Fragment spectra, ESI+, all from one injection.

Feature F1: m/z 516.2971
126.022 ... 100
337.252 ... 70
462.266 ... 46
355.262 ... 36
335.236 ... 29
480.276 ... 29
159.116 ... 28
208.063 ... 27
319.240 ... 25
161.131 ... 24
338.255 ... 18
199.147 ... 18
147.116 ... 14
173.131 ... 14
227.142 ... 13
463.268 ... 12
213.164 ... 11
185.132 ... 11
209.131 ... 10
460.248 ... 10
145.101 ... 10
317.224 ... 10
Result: Likely formula C26H45NO7S ([M+H]+, ion C26H46NO7S+). Likely class: Steroids and steroid derivatives. Retention time: 310 s.
Structure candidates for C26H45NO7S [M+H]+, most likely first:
- taurohyocholic acid, CC(CCC(=O)NCCS(=O)(=O)O)C1CCC2C3C(O)C(O)C4CC(O)CCC4(C)C3CCC12C: 0.30
- CC(CCC(=O)NCCS(=O)(=O)O)C1CCC2C3(O)CCC4CC(O)CCC4(C)C3CC(O)C12C: 0.05
- CC(CCC(=O)NCCS(=O)(=O)O)C1CCC2C3CC(O)C4CC(O)CCC4(C)C3CC(O)C12C: 0.03
- something else: 0.62
Peak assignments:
- 480.276: C26H42NO5S+ (2 H2O lost)
- 462.266: C26H40NO4S+ (3 H2O lost)
- 355.262: C24H35O2+ (C2H11NO5S lost)
- 337.252: C24H33O+ (C2H13NO6S lost)
- 335.236: C24H31O+ (C2H15NO6S lost)
- 319.240: C24H31+ (C2H15NO7S lost)
- 317.224: C24H29+ (C2H17NO7S lost)
- 227.142: C16H19O+
- 213.164: C16H21+
- 209.131: C16H17+
- 208.063: C7H14NO4S+
- 199.147: C15H19+
- 185.132: C14H17+
- 173.131: C13H17+
- 161.131: C12H17+
- 159.116: C12H15+
- 147.116: C11H15+
- 145.101: C11H13+
- 126.022: C2H8NO3S+

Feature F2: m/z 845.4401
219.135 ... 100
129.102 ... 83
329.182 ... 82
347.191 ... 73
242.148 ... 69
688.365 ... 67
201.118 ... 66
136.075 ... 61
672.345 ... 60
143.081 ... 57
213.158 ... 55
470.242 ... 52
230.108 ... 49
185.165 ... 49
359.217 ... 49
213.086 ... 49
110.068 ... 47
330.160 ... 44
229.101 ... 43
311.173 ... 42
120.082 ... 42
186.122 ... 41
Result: Not annotated. Retention time: 375 s.

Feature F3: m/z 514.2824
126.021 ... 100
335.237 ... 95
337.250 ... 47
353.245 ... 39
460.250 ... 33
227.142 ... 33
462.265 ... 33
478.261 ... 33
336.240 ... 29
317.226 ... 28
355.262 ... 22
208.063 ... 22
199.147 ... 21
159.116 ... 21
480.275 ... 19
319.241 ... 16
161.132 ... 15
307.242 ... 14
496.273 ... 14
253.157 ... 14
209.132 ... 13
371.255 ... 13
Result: Ion formula C26H44NO7S+; adduct and structure open. Retention time: 313 s.
Peak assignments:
- 496.273: C26H42NO6S+ (H2O lost)
- 478.261: C26H40NO5S+ (2 H2O lost)
- 460.250: C26H38NO4S+ (3 H2O lost)
- 371.255: C24H35O3+ (C2H9NO4S lost)
- 355.262: C24H35O2+ (C2H9NO5S lost)
- 353.245: C24H33O2+ (C2H11NO5S lost)
- 337.250: C24H33O+ (C2H11NO6S lost)
- 335.237: C24H31O+ (C2H13NO6S lost)
- 319.241: C24H31+ (C2H13NO7S lost)
- 317.226: C24H29+ (C2H15NO7S lost)
- 307.242: C23H31+
- 253.157: C18H21O+
- 227.142: C16H19O+
- 209.132: C16H17+
- 208.063: C7H14NO4S+
- 199.147: C15H19+
- 161.132: C12H17+
- 159.116: C12H15+
- 126.021: C2H8NO3S+

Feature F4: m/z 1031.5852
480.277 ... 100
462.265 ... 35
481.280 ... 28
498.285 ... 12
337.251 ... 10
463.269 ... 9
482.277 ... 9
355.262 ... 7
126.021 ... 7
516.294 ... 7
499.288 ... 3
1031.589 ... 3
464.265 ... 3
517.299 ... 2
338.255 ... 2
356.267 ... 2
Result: Ion formula C52H91N2O14S2+; adduct and structure open. Retention time: 304 s.
Structure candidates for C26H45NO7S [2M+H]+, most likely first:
- taurohyocholic acid, CC(CCC(=O)NCCS(=O)(=O)O)C1CCC2C3C(O)C(O)C4CC(O)CCC4(C)C3CCC12C: 0.30
- something else: 0.70
Peak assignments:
- 1031.589: precursor
- 355.262: C24H35O2+
- 126.021: C2H8NO3S+

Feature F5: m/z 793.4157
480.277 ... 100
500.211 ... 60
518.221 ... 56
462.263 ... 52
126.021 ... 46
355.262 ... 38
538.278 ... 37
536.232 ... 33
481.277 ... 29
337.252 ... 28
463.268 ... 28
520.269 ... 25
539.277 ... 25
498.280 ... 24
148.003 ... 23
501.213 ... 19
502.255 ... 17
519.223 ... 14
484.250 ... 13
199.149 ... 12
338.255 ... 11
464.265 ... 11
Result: Unassigned. Retention time: 305 s.

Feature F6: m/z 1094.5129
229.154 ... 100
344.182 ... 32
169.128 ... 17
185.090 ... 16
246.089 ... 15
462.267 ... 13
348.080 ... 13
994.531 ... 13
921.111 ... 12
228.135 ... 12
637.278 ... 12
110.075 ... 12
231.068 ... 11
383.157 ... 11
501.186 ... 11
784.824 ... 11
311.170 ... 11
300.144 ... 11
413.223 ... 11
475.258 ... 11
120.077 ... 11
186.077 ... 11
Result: Not annotated. Retention time: 360 s.

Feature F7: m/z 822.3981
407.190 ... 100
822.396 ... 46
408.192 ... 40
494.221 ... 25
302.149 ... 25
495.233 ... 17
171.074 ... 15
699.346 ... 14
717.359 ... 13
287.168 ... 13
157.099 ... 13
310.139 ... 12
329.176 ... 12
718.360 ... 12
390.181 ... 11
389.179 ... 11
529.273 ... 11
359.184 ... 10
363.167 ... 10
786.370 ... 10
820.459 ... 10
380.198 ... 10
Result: Unknown. Retention time: 221 s.

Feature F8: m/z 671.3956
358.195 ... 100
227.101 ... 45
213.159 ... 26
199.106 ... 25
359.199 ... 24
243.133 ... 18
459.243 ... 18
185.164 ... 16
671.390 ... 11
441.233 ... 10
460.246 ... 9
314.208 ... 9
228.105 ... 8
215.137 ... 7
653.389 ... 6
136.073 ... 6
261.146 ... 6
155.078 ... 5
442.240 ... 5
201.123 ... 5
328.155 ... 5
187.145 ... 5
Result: Likely formula C31H54N6O10 ([M+H]+, ion C31H55N6O10+). Retention time: 255 s.
Peak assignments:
- 671.390: precursor
- 459.243: C20H35N4O8+
- 441.233: C20H33N4O7+
- 358.195: C16H28N3O6+
- 261.146: C12H17N6O+
- 227.101: C10H15N2O4+
- 215.137: C10H19N2O3+
- 213.159: C11H21N2O2+
- 201.123: C9H17N2O3+
- 199.106: C9H15N2O3+
- 185.164: C10H21N2O+

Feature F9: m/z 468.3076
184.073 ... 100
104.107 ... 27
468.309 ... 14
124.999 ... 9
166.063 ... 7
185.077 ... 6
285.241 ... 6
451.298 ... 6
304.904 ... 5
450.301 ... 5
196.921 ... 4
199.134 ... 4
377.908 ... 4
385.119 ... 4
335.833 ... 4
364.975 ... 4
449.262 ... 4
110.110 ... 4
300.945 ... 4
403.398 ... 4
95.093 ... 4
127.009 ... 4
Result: Fragments are those of a lysophosphatidylcholine. Mass fits LPC 14:0, C22H46NO7P, as [M+H]+. Branching and the place of the chain on the backbone are not determined. Retention time: 474 s.
Peak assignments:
- 468.309: precursor
- 285.241: C17H33O3+ (C5H14NO4P lost)
- 184.073: C5H15NO4P+
- 166.063: C5H13NO3P+
- 124.999: C2H6O4P+
- 104.107: C5H14NO+

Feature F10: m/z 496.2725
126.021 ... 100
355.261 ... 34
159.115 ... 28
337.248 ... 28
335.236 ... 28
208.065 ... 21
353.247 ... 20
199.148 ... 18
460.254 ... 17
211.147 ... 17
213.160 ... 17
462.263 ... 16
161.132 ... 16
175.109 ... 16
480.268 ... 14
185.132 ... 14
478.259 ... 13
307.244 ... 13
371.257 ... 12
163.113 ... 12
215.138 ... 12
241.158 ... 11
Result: Ion formula C26H42NO6S+; adduct and structure open. Retention time: 314 s.
Peak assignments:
- 478.259: C26H40NO5S+ (H2O lost)
- 371.257: C24H35O3+ (C2H7NO3S lost)
- 355.261: C24H35O2+ (C2H7NO4S lost)
- 335.236: C24H31O+ (C2H11NO5S lost)
- 307.244: C20H35S+ (C6H7NO6 lost)
- 241.158: C17H21O+
- 211.147: C16H19+
- 199.148: C15H19+
- 185.132: C14H17+
- 161.132: C12H17+
- 159.115: C12H15+
- 126.021: C2H8NO3S+

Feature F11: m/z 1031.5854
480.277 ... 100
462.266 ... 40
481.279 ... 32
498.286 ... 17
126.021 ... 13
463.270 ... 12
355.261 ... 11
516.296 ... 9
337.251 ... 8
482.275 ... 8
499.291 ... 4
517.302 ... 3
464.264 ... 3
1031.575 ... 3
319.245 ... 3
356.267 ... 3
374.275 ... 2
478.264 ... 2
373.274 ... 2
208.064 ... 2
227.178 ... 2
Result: Ion formula C52H91N2O14S2+; adduct and structure open. Retention time: 302 s.
Structure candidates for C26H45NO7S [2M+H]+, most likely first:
- taurohyocholic acid, CC(CCC(=O)NCCS(=O)(=O)O)C1CCC2C3C(O)C(O)C4CC(O)CCC4(C)C3CCC12C: 0.30
- something else: 0.70
Peak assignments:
- 1031.575: precursor
- 355.261: C24H35O2+
- 126.021: C2H8NO3S+

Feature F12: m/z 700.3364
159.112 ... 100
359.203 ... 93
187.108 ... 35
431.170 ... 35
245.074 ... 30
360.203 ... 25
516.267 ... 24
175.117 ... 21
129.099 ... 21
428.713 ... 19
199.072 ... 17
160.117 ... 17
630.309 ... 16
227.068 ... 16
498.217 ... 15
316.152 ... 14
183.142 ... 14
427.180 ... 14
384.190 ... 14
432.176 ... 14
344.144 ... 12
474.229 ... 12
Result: Ion C36H43FN9O5+; neutral C36H42FN9O5, RDBE 20; structure open. Retention time: 214 s.
Peak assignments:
- 359.203: C14H27N6O5+
- 187.108: C8H15N2O3+
- 175.117: C6H15N4O2+
- 159.112: C7H15N2O2+

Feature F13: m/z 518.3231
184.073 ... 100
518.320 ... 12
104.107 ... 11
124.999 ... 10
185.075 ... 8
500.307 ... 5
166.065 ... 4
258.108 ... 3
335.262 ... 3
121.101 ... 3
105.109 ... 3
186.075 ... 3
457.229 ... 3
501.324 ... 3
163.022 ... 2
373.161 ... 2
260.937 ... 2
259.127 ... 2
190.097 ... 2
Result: LPC 18:3, C26H48NO7P, [M+H]+; lysophosphatidylcholine by its class-specific fragments. Retention time: 486 s.
Peak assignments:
- 518.320: precursor
- 184.073: C5H15NO4P+
- 166.065: C12H8N+
- 124.999: C2H6O4P+
- 104.107: C5H14NO+

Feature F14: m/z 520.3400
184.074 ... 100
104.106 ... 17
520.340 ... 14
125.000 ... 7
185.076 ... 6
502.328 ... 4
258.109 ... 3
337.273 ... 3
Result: LPC 18:2, C26H50NO7P, [M+H]+; lysophosphatidylcholine by its class-specific fragments. Retention time: 508 s.
Peak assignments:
- 520.340: precursor
- 184.074: C5H15NO4P+
- 125.000: C2H6O4P+
- 104.106: C5H14NO+

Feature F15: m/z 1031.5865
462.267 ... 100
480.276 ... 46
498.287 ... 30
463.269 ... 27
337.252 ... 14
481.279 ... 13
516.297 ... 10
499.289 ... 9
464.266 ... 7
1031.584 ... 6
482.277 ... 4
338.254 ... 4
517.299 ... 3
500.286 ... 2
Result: Ion formula C52H91N2O14S2+; adduct and structure open. Retention time: 341 s.

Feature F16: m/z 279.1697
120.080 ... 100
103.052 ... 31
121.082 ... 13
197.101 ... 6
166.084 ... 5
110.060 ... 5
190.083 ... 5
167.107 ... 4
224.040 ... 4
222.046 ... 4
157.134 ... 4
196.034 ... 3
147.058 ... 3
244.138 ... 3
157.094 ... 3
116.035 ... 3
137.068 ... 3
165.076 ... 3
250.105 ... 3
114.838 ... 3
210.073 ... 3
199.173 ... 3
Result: Likely formula C15H22N2O3 ([M+H]+, ion C15H23N2O3+). Retention time: 207 s.
Structure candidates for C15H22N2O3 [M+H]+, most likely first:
- 2-(pentylcarbamoylamino)-3-phenylpropanoic acid, CCCCCNC(=O)NC(Cc1ccccc1)C(=O)O: 0.07
- 2-(6-aminohexanoylamino)-3-phenylpropanoic acid, NCCCCCC(=O)NC(Cc1ccccc1)C(=O)O (in silico): 0.04
- H-Phe-Leu-OH, CC(C)CC(NC(=O)C(N)Cc1ccccc1)C(=O)O: 0.03
- something else: 0.86
Peak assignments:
- 110.060: C6H8NO+ (C9H15NO2 lost)

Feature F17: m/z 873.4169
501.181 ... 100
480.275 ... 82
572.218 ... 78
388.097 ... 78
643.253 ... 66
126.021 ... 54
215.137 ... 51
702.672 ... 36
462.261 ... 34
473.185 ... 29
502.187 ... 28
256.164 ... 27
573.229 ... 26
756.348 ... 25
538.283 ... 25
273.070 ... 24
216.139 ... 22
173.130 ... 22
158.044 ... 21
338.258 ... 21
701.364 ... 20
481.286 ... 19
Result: No confident match or formula. Retention time: 309 s.

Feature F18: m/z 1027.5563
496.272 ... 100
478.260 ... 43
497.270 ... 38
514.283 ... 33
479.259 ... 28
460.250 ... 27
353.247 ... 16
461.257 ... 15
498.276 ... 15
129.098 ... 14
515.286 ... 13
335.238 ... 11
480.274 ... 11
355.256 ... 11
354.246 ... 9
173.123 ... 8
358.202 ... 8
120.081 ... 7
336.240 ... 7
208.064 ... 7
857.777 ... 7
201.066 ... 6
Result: Ion formula C52H87N2O14S2+; adduct and structure open. Retention time: 319 s.
Peak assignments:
- 355.256: C19H35N2O4+
- 335.238: C21H35OS+
- 208.064: C7H14NO4S+
- 201.066: C11H9N2O2+

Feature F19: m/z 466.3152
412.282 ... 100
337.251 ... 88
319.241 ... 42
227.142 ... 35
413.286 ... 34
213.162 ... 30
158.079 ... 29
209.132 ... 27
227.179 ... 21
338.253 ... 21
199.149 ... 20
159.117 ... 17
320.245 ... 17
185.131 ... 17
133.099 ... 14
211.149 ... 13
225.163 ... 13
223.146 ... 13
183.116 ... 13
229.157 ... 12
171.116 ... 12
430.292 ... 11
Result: Putatively glycocholic acid (C26H43NO6, [M+H]+): CC(CCC(=O)NCC(=O)O)C1CCC2C3C(O)CC4CC(O)CCC4(C)C3CC(O)C12C. Retention time: 371 s.
Peak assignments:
- 412.282: C26H38NO3+ (3 H2O lost)
- 337.251: C24H33O+ (C2H11NO5 lost)
- 319.241: C24H31+ (C2H13NO6 lost)
- 229.157: C16H21O+
- 227.179: C17H23+
- 227.142: C16H19O+
- 225.163: C17H21+
- 223.146: C17H19+
- 213.162: C16H21+
- 209.132: C16H17+
- 199.149: C15H19+
- 185.131: C14H17+
- 183.116: C14H15+
- 171.116: C13H15+
- 159.117: C12H15+

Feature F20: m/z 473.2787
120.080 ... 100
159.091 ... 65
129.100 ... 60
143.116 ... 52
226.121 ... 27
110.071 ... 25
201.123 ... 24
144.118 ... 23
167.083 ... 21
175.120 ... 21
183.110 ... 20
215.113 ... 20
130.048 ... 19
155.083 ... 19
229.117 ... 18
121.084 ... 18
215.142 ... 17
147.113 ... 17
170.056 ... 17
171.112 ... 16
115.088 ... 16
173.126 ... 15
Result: No annotation. Retention time: 255 s.

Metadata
Sample origin: Mus musculus
Instrument: maXis
Preparation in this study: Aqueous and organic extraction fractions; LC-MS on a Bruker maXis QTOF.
Extract: aqueous
Title: Mouse dataset
Tags: Mouse
Accession: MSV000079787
